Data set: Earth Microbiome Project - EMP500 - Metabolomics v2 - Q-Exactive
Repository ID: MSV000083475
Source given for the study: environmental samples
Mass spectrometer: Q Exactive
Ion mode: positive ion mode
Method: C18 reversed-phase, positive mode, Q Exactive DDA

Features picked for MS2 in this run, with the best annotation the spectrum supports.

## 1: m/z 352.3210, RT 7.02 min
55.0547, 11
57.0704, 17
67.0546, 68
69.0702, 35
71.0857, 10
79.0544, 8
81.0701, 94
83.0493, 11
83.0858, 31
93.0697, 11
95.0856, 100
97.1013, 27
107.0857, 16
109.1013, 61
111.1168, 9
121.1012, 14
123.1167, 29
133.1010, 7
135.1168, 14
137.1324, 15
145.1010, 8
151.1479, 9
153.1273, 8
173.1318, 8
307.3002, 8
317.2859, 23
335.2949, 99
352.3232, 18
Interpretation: Ion formula C22H42NO2+; adduct and structure open. Likely class: Fatty Acyls.
Peak formulas, by exact mass: 55.0547 = C4H7+ | 57.0704 = C4H9+ | 67.0546 = C5H7+ | 69.0702 = C5H9+ | 71.0857 = C5H11+ | 79.0544 = C6H7+ | 81.0701 = C6H9+ | 83.0493 = C5H7O+ | 83.0858 = C6H11+ | 93.0697 = C7H9+ | 95.0856 = C7H11+ | 97.1013 = C7H13+ | 107.0857 = C8H11+ | 109.1013 = C8H13+ | 111.1168 = C8H15+ | 121.1012 = C9H13+ | 123.1167 = C9H15+ | 133.1010 = C10H13+ | 135.1168 = C10H15+ | 137.1324 = C10H17+ | 145.1010 = C11H13+ | 151.1479 = C11H19+ | 153.1273 = C10H17O+ | 173.1318 = C13H17+ | 307.3002 = C21H39O+ (loss of CH3NO) | 335.2949 = C22H39O2+ (loss of NH3) | 352.3232 = precursor

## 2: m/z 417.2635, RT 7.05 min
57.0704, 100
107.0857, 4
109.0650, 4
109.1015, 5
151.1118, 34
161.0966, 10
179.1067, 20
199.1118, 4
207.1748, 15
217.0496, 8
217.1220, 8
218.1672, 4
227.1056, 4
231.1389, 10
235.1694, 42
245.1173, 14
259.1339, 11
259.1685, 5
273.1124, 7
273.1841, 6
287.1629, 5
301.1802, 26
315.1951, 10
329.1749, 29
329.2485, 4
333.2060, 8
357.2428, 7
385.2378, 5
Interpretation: Ion formula C25H37O5+; adduct and structure open.
Peak formulas, by exact mass: 57.0704 = C4H9+ | 107.0857 = C8H11+ | 109.1015 = C8H13+ | 151.1118 = C10H15O+ | 161.0966 = C11H13O+ | 179.1067 = C11H15O2+ | 199.1118 = C14H15O+ | 207.1748 = C14H23O+ | 217.0496 = C12H9O4+ | 217.1220 = C14H17O2+ | 231.1389 = C15H19O2+ | 235.1694 = C15H23O2+ | 245.1173 = C15H17O3+ | 259.1339 = C16H19O3+ | 259.1685 = C17H23O2+ | 273.1124 = C16H17O4+ | 273.1841 = C18H25O2+ | 301.1802 = C19H25O3+ | 315.1951 = C20H27O3+ | 329.1749 = C20H25O4+ (loss of C5H12O) | 333.2060 = C20H29O4+ (loss of C5H8O) | 357.2428 = C23H33O3+ (loss of C2H4O2) | 385.2378 = C24H33O4+ (loss of CH4O)

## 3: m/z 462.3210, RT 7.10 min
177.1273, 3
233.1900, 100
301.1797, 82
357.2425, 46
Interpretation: Best ion formula, uncertain: C27H44NO5+.
Peak formulas, by exact mass: 233.1900 = C16H25O+ | 301.1797 = C19H25O3+ | 357.2425 = C23H33O3+

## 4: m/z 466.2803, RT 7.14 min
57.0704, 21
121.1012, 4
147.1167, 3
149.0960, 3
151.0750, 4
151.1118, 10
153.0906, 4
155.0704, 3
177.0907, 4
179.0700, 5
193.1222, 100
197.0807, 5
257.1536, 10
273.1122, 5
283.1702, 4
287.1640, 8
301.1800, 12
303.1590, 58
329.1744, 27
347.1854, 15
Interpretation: Ion formula C25H40NO7+; adduct and structure open. Another ion of the same compound would help confirm this.
Peak formulas, by exact mass: 57.0704 = C4H9+ | 121.1012 = C9H13+ | 151.0750 = C9H11O2+ | 151.1118 = C10H15O+ | 177.0907 = C11H13O2+ | 179.0700 = C10H11O3+ | 193.1222 = C12H17O2+ | 197.0807 = C10H13O4+ | 257.1536 = C17H21O2+ | 287.1640 = C18H23O3+ | 301.1800 = C19H25O3+ | 303.1590 = C18H23O4+ | 347.1854 = C20H27O5+

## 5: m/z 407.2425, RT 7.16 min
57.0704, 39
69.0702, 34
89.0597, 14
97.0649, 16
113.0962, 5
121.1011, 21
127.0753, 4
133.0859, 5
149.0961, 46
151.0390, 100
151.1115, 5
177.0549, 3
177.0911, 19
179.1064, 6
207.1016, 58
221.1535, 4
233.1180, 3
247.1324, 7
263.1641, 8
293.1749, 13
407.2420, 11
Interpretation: Best ion formula, uncertain: C23H35O6+.
Peak formulas, by exact mass: 57.0704 = C4H9+ | 69.0702 = C5H9+ | 97.0649 = C6H9O+ | 113.0962 = C7H13O+ | 121.1011 = C9H13+ | 149.0961 = C10H13O+ | 151.0390 = C8H7O3+ | 151.1115 = C10H15O+ | 177.0911 = C11H13O2+ | 179.1064 = C11H15O2+ | 207.1016 = C12H15O3+ | 221.1535 = C14H21O2+ | 247.1324 = C15H19O3+ | 263.1641 = C16H23O3+ | 293.1749 = C17H25O4+ | 407.2420 = precursor

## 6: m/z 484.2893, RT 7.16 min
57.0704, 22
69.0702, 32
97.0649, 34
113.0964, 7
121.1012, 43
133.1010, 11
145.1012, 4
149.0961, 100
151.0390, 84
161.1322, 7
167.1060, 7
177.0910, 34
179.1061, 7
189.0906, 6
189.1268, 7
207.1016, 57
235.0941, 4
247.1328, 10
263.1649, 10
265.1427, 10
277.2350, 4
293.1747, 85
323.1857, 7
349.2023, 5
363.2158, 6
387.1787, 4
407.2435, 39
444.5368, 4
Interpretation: Ion C25H42NO8+, likely [M+NH4]+ of C25H38O8; structure open.
Peak formulas, by exact mass: 57.0704 = C4H9+ | 69.0702 = C5H9+ | 97.0649 = C6H9O+ | 113.0964 = C7H13O+ | 121.1012 = C9H13+ | 133.1010 = C10H13+ | 149.0961 = C10H13O+ | 151.0390 = C8H7O3+ | 161.1322 = C12H17+ | 167.1060 = C10H15O2+ | 177.0910 = C11H13O2+ | 179.1061 = C11H15O2+ | 189.0906 = C12H13O2+ | 189.1268 = C13H17O+ | 207.1016 = C12H15O3+ | 247.1328 = C15H19O3+ | 263.1649 = C16H23O3+ | 265.1427 = C15H21O4+ | 293.1747 = C17H25O4+ | 323.1857 = C18H27O5+ | 363.2158 = C21H31O5+ | 407.2435 = C23H35O6+ (loss of C2H7NO2)

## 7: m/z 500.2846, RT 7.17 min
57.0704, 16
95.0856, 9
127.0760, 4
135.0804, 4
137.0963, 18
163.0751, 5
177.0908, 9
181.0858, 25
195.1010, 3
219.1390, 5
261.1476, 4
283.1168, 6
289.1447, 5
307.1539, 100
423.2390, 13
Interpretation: Best formula C24H36F3N5O3 as [M+H]+; not identified further.
Peak formulas, by exact mass: 57.0704 = C4H9+ | 95.0856 = C7H11+ | 163.0751 = C10H11O2+ | 177.0908 = C11H13O2+ | 181.0858 = C10H13O3+ | 283.1168 = C13H14F3N4+ | 307.1539 = C18H20F3N+•

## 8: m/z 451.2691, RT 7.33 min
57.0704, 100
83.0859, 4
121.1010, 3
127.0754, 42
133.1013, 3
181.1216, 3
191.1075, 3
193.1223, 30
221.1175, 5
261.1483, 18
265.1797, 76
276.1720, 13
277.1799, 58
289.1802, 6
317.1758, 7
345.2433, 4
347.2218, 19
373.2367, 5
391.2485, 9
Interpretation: Best ion formula, uncertain: C25H39O7+.
Peak formulas, by exact mass: 57.0704 = C4H9+ | 127.0754 = C7H11O2+ | 193.1223 = C12H17O2+ | 221.1175 = C13H17O3+ | 261.1483 = C16H21O3+ | 265.1797 = C16H25O3+ | 276.1720 = C17H24O3+• | 277.1799 = C17H25O3+ | 289.1802 = C18H25O3+ | 317.1758 = C19H25O4+ | 347.2218 = C21H31O4+ | 373.2367 = C23H33O4+ (loss of C2H6O3) | 391.2485 = C23H35O5+ (loss of C2H4O2)

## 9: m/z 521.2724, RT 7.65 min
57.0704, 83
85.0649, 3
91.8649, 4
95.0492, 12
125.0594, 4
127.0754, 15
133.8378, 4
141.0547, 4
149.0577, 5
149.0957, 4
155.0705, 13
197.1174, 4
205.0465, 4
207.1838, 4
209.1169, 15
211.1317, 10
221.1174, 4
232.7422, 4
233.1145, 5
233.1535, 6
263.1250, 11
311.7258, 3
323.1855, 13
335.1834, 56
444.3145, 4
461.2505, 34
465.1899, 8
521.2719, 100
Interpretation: Ion C26H42NaO9+, likely [M+Na]+ of C26H42O9; structure open.
Peak formulas, by exact mass: 57.0704 = C4H9+ | 95.0492 = C6H7O+ | 125.0594 = C7H9O2+ | 127.0754 = C7H11O2+ | 141.0547 = C7H9O3+ | 149.0577 = C7H10NaO2+ | 149.0957 = C10H13O+ | 155.0705 = C8H11O3+ | 197.1174 = C11H17O3+ | 205.0465 = C9H10NaO4+ | 209.1169 = C12H17O3+ | 221.1174 = C13H17O3+ | 233.1145 = C12H18NaO3+ | 233.1535 = C15H21O2+ | 263.1250 = C13H20NaO4+ | 323.1855 = C18H27O5+ | 335.1834 = C17H28NaO5+ | 461.2505 = C24H38NaO7+ (loss of C2H4O2) | 521.2719 = precursor

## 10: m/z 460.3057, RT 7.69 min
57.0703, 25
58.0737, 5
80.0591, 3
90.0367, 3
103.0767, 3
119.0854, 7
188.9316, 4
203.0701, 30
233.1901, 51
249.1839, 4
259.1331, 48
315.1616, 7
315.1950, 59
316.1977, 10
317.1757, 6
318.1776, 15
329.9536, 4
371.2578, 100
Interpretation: Ion formula C27H42NO5+; adduct and structure open.
Peak formulas, by exact mass: 57.0703 = C4H9+ | 119.0854 = C9H11+ | 203.0701 = C12H11O3+ | 233.1901 = C16H25O+ | 259.1331 = C16H19O3+ | 315.1950 = C20H27O3+ | 317.1757 = C19H25O4+ | 371.2578 = C24H35O3+ (loss of C3H7NO2)

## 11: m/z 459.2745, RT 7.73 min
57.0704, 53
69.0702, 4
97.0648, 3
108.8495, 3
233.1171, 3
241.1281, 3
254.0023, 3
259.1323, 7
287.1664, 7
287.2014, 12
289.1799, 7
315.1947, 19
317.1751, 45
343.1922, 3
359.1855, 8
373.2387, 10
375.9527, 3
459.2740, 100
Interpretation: Best ion formula, uncertain: C27H39O6+.
Peak formulas, by exact mass: 57.0704 = C4H9+ | 69.0702 = C5H9+ | 97.0648 = C6H9O+ | 233.1171 = C14H17O3+ | 259.1323 = C16H19O3+ | 287.2014 = C19H27O2+ | 289.1799 = C18H25O3+ | 315.1947 = C20H27O3+ | 317.1751 = C19H25O4+ | 359.1855 = C21H27O5+ | 373.2387 = C23H33O4+ (loss of C4H6O2) | 459.2740 = precursor

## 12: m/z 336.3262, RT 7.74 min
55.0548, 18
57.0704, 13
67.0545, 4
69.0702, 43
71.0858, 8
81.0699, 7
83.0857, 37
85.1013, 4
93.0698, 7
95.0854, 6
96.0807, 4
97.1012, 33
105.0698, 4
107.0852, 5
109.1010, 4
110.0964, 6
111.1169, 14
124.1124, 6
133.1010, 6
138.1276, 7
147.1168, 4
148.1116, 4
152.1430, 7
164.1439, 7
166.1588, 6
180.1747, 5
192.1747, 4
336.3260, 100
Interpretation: Ion formula C22H42NO+; adduct and structure open.
Peak formulas, by exact mass: 55.0548 = C4H7+ | 57.0704 = C4H9+ | 67.0545 = C5H7+ | 69.0702 = C5H9+ | 71.0858 = C5H11+ | 81.0699 = C6H9+ | 83.0857 = C6H11+ | 85.1013 = C6H13+ | 93.0698 = C7H9+ | 95.0854 = C7H11+ | 96.0807 = C6H10N+ | 97.1012 = C7H13+ | 105.0698 = C8H9+ | 107.0852 = C8H11+ | 109.1010 = C8H13+ | 110.0964 = C7H12N+ | 111.1169 = C8H15+ | 124.1124 = C8H14N+ | 133.1010 = C10H13+ | 138.1276 = C9H16N+ | 147.1168 = C11H15+ | 148.1116 = C10H14N+ | 152.1430 = C10H18N+ | 164.1439 = C11H18N+ | 166.1588 = C11H20N+ | 180.1747 = C12H22N+ | 192.1747 = C13H22N+ | 336.3260 = precursor

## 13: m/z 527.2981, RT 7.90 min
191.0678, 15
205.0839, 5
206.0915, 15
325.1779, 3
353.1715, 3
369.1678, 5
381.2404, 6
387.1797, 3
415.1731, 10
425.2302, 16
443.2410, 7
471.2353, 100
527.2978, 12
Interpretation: Ion C29H44NaO7+, likely [M+Na]+ of C29H44O7; structure open.
Peak formulas, by exact mass: 191.0678 = C9H12NaO3+ | 205.0839 = C10H14NaO3+ | 369.1678 = C20H26NaO5+ | 381.2404 = C23H34NaO3+ | 415.1731 = C21H28NaO7+ | 425.2302 = C24H34NaO5+ | 443.2410 = C24H36NaO6+ (loss of C5H8O) | 471.2353 = C25H36NaO7+ (loss of C4H8) | 527.2978 = precursor

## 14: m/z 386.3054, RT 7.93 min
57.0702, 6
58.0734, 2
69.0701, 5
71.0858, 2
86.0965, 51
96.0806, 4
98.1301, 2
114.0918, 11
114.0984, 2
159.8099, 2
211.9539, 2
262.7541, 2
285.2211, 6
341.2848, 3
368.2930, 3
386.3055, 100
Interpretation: Ion formula C25H40NO2+; adduct and structure open.
Peak formulas, by exact mass: 57.0702 = C4H9+ | 69.0701 = C5H9+ | 71.0858 = C5H11+ | 86.0965 = C5H12N+ | 96.0806 = C6H10N+ | 114.0918 = C6H12NO+ | 285.2211 = C20H29O+ | 341.2848 = C24H37O+ (loss of CH3NO) | 386.3055 = precursor

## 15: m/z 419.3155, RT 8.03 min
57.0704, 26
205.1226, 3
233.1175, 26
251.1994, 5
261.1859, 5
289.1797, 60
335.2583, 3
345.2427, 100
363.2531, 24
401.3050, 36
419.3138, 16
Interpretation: Ion formula C26H43O4+; adduct and structure open.
Peak formulas, by exact mass: 57.0704 = C4H9+ | 233.1175 = C14H17O3+ | 261.1859 = C17H25O2+ | 289.1797 = C18H25O3+ | 345.2427 = C22H33O3+ (loss of C4H10O) | 363.2531 = C22H35O4+ (loss of C4H8) | 401.3050 = C26H41O3+ (loss of H2O) | 419.3138 = precursor

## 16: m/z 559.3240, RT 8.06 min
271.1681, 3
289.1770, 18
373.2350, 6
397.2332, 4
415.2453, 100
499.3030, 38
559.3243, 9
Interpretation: Ion C30H48NaO8+, likely [M+Na]+ of C30H48O8; structure open.
Peak formulas, by exact mass: 289.1770 = C16H26NaO3+ | 373.2350 = C21H34NaO4+ | 415.2453 = C23H36NaO5+ | 499.3030 = C28H44NaO6+ (loss of C2H4O2) | 559.3243 = precursor

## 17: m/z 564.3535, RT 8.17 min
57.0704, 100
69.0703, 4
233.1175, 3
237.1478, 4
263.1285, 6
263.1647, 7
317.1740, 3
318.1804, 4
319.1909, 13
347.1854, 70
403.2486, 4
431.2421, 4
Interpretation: Ion formula C31H50NO8+; adduct and structure open.
Peak formulas, by exact mass: 57.0704 = C4H9+ | 69.0703 = C5H9+ | 237.1478 = C14H21O3+ | 263.1285 = C15H19O4+ | 263.1647 = C16H23O3+ | 319.1909 = C19H27O4+ | 347.1854 = C20H27O5+

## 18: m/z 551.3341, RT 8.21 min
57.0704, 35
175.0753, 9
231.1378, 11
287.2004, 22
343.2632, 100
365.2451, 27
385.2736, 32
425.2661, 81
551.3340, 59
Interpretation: Ion C32H48NaO6+, likely [M+Na]+ of C32H48O6; structure open.
Peak formulas, by exact mass: 57.0704 = C4H9+ | 175.0753 = C11H11O2+ | 231.1378 = C15H19O2+ | 287.2004 = C19H27O2+ | 343.2632 = C23H35O2+ | 365.2451 = C23H34NaO2+ | 385.2736 = C25H37O3+ | 425.2661 = C25H38NaO4+ | 551.3340 = precursor

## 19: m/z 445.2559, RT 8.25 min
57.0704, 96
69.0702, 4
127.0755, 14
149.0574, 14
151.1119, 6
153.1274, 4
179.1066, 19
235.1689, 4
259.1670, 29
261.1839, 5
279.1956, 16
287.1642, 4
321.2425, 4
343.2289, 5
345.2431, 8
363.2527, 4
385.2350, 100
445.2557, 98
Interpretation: Ion C24H38NaO6+, likely [M+Na]+ of C24H38O6; structure open.
Peak formulas, by exact mass: 57.0704 = C4H9+ | 69.0702 = C5H9+ | 127.0755 = C7H11O2+ | 149.0574 = C7H10NaO2+ | 151.1119 = C10H15O+ | 179.1066 = C11H15O2+ | 259.1670 = C15H24NaO2+ | 279.1956 = C17H27O3+ | 287.1642 = C18H23O3+ | 345.2431 = C22H33O3+ | 363.2527 = C22H35O4+ (loss of C2H3NaO2) | 385.2350 = C22H34NaO4+ (loss of C2H4O2) | 445.2557 = precursor

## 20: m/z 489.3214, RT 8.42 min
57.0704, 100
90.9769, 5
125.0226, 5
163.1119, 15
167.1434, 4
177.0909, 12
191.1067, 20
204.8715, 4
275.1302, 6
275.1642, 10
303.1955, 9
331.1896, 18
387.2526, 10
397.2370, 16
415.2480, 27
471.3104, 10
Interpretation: Ion formula C29H45O6+; adduct and structure open.
Peak formulas, by exact mass: 57.0704 = C4H9+ | 125.0226 = C6H5O3+ | 163.1119 = C11H15O+ | 167.1434 = C11H19O+ | 177.0909 = C11H13O2+ | 191.1067 = C12H15O2+ | 275.1642 = C17H23O3+ | 303.1955 = C19H27O3+ | 331.1896 = C20H27O4+ | 387.2526 = C24H35O4+ | 415.2480 = C25H35O5+ (loss of C4H10O) | 471.3104 = C29H43O5+ (loss of H2O)

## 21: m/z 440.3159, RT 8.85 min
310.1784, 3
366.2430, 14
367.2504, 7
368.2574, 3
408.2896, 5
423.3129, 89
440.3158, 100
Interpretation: Ion C28H42NO3+, likely [M+H]+ of C28H41NO3; structure open.
Peak formulas, by exact mass: 366.2430 = C24H32NO2+ (loss of C4H10O) | 408.2896 = C27H38NO2+ (loss of CH4O) | 423.3129 = C28H41NO2+• | 440.3158 = precursor

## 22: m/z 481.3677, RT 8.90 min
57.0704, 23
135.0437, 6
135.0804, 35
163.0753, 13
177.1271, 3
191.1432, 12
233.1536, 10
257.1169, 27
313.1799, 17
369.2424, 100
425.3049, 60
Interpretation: Best ion formula, uncertain: C32H49O3+.
Peak formulas, by exact mass: 57.0704 = C4H9+ | 135.0437 = C8H7O2+ | 135.0804 = C9H11O+ | 163.0753 = C10H11O2+ | 191.1432 = C13H19O+ | 233.1536 = C15H21O2+ | 257.1169 = C16H17O3+ | 313.1799 = C20H25O3+ | 369.2424 = C24H33O3+ | 425.3049 = C28H41O3+ (loss of C4H8)

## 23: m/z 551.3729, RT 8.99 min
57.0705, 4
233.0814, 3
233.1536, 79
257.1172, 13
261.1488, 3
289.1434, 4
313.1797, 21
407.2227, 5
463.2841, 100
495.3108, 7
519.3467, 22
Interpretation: Best ion formula, uncertain: C35H51O5+.
Peak formulas, by exact mass: 233.1536 = C15H21O2+ | 257.1172 = C16H17O3+ | 289.1434 = C17H21O4+ | 313.1797 = C20H25O3+ | 407.2227 = C26H31O4+ | 463.2841 = C30H39O4+ (loss of C5H12O) | 495.3108 = C31H43O5+ (loss of C4H8) | 519.3467 = C34H47O4+ (loss of CH4O)

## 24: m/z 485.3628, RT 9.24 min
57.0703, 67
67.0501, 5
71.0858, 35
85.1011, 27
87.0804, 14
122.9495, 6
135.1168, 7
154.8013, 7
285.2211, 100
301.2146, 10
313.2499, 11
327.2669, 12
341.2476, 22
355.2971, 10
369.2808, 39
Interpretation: Ion formula C31H49O4+; adduct and structure open.
Peak formulas, by exact mass: 57.0703 = C4H9+ | 71.0858 = C5H11+ | 85.1011 = C6H13+ | 87.0804 = C5H11O+ | 135.1168 = C10H15+ | 285.2211 = C20H29O+ | 341.2476 = C23H33O2+

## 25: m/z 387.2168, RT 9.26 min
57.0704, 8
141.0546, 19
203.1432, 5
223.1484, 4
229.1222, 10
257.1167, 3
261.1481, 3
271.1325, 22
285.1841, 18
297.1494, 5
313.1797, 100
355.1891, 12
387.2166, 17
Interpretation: Ion formula C23H31O5+; adduct and structure open.
Peak formulas, by exact mass: 57.0704 = C4H9+ | 141.0546 = C7H9O3+ | 203.1432 = C14H19O+ | 223.1484 = C17H19+ | 229.1222 = C15H17O2+ | 271.1325 = C17H19O3+ | 285.1841 = C19H25O2+ | 297.1494 = C19H21O3+ (loss of C4H10O2) | 313.1797 = C20H25O3+ (loss of C3H6O2) | 387.2166 = precursor
